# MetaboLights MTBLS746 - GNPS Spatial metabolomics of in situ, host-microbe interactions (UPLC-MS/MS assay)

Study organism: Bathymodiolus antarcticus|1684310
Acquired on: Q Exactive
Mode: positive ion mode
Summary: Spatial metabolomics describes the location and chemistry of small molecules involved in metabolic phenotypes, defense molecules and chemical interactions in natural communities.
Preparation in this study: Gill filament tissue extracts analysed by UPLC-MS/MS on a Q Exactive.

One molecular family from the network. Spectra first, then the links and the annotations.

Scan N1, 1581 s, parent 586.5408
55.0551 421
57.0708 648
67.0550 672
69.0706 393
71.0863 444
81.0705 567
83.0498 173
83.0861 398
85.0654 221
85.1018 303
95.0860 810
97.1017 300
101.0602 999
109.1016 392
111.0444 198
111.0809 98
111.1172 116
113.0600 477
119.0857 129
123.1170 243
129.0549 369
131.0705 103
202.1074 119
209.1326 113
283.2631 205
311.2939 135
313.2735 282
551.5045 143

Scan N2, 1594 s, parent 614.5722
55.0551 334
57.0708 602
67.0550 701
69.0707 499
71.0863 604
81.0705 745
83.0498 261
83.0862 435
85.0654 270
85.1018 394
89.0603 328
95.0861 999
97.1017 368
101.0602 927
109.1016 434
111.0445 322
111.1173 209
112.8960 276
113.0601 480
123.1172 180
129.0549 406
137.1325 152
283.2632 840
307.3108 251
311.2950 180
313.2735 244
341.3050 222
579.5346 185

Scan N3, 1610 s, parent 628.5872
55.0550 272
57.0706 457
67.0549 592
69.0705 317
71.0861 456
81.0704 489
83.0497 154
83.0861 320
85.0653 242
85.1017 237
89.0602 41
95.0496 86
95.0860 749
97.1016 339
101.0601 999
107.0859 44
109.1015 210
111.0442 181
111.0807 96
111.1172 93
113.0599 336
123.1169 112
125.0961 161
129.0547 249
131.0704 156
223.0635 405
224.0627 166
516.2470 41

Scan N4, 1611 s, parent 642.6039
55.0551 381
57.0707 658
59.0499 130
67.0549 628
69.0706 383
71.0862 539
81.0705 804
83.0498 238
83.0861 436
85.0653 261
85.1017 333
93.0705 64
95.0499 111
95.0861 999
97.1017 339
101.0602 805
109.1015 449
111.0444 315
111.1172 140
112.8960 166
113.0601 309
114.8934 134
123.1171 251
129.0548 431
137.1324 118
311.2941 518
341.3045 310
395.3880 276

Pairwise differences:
N4 = N2 +C2H4 (28.0317)
N2 = N1 +C2H4 (28.0314)
N3 = N1 +C3H6 (42.0464)

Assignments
N2: Fragment formulas: 101.0602 C5H9O2+, 95.0861 C7H11+. DG 16:0_18:0, C37H72O5, [M+NH4]+; diacylglycerol by its class-specific fragments.
N4: [M+NH4]+ of DG 18:0_18:0, C39H76O5 (rule-based lipid annotation).
N1: [M+NH4]+ of DG 16:0_16:0, C35H68O5 (rule-based lipid annotation).
N3: Tentative composition C38H78NO5+.
